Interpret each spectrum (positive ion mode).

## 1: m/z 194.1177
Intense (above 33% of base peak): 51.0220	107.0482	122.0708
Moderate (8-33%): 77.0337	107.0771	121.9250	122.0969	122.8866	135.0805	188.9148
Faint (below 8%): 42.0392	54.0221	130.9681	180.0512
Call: Likely formula C11H15NO2 ([M+H]+, ion C11H16NO2+). Retention time: 0.8 min.
Assigned peaks: 51.0220 C4H3+; 107.0482 C7H7O+; 122.0969 C8H12N+; 135.0805 C9H11O+
Possible structures for C11H15NO2 [M+H]+ (probability): 3,4,5-Trimethacarb, CNC(=O)Oc1cc(C)c(C)c(C)c1, p=0.14; other, p=0.86

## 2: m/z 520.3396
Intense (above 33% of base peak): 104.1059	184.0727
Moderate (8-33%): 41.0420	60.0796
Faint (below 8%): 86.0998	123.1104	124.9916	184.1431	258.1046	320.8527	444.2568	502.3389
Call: LPC 18:2, C26H50NO7P, [M+H]+; lysophosphatidylcholine by its class-specific fragments. Retention time: 1.2 min.
Assigned peaks: 104.1059 C5H14NO+; 184.0727 C5H15NO4P+

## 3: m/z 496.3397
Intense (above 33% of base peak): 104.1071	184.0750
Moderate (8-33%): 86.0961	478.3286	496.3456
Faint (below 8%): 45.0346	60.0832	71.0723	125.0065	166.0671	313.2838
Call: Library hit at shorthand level: LPC 16:0 | C24H51NO7P | [M]+. Class: lysophosphatidylcholine. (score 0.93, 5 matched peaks). Retention time: 1.4 min.
Assigned peaks: 86.0961 C5H12N+; 104.1071 C5H14NO+; 184.0750 C12H10NO+; 478.3286 C24H49NO6P+

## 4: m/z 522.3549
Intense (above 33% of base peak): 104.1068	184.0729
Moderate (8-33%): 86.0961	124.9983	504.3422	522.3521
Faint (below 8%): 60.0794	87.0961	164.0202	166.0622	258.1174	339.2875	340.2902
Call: [M+H]+ of LPC 18:1, C26H52NO7P (rule-based lipid annotation). Retention time: 1.6 min.
Assigned peaks: 86.0961 C5H12N+; 104.1068 C5H14NO+; 166.0622 C5H13NO3P+; 184.0729 C5H15NO4P+; 339.2875 C21H39O3+; 504.3422 C26H51NO6P+; 522.3521 C26H53NO7P+ (precursor)

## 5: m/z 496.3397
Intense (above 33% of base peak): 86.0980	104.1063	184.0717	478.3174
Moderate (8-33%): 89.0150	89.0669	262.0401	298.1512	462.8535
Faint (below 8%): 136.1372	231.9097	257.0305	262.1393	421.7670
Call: lysophosphatidylcholine; LPC 16:0; C24H50NO7P; [M+H]+. Retention time: 1.7 min.
Assigned peaks: 104.1063 C5H14NO+

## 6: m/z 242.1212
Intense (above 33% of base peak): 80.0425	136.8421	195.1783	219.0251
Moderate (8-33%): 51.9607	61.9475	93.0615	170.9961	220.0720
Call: No annotation. Retention time: 2.2 min.

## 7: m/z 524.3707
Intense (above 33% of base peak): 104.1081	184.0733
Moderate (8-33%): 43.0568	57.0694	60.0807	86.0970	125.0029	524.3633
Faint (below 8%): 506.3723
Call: Level 3: LPC 18:0 | C26H54NO7P | [M+H]+. Retention time: 2.3 min.
Assigned peaks: 57.0694 C4H9+; 60.0807 C3H10N+; 86.0970 C5H12N+; 184.0733 C5H15NO4P+

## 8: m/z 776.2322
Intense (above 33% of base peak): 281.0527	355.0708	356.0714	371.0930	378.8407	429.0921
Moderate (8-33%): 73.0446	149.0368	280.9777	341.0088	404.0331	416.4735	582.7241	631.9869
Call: No confident match or formula. Retention time: 4.0 min.

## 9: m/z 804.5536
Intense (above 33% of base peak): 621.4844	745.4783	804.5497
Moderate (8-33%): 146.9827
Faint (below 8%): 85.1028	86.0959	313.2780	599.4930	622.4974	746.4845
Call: Ion formula C44H80NNaO8P+; adduct and structure open. Likely class: Glycerophospholipids. Retention time: 4.9 min.
Assigned peaks: 86.0959 C5H12N+; 745.4783 C41H71NaO8P+; 804.5497 C44H80NNaO8P+ (precursor)

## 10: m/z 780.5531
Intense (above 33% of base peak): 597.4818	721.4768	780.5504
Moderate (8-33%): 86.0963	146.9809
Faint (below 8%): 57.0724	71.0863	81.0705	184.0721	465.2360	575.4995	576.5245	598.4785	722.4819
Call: Ion formula C42H80NNaO8P+; adduct and structure open. Likely class: Glycerophospholipids. Retention time: 4.9 min.
Assigned peaks: 86.0963 C5H12N+; 146.9809 C2H5NaO4P+; 465.2360 C23H39NaO6P+; 575.4995 C35H68NaO4+; 721.4768 C39H71NaO8P+; 780.5504 C42H80NNaO8P+ (precursor)

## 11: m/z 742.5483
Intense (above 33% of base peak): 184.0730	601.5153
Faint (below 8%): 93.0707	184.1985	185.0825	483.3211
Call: Not annotated. Retention time: 5.2 min.

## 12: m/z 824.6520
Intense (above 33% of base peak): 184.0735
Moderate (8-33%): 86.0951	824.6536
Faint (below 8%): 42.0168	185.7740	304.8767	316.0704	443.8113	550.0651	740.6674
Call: [M+H]+ of PC O-40:4, C48H90NO7P (rule-based lipid annotation). Retention time: 6.5 min.
Assigned peaks: 184.0735 C5H15NO4P+; 740.6674 C45H91NO4P+; 824.6536 C48H91NO7P+ (precursor)

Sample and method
Source: Mus musculus
Preparation in this study: Plasma lipidomics by CSH column LC-QTOF (Agilent 6530B), positive mode, MS/MS of pooled samples.
Study design: Plasma from NOD mice that progressed to type 1 diabetes or stayed non-diabetic was profiled by metabolomics and lipidomics to find biomarkers of beta-cell destruction and disease progression.
Health: diabetic
Strain: NOD
Material: plasma
Method: CSH lipidomics, positive mode, MS/MS, Agilent 6530B QTOF
Project: Metabolomics Workbench ST000075 - GNPS - Combined Metabolomics and Lipidomics of Type 1 Diabetes (QTOF)
Accession: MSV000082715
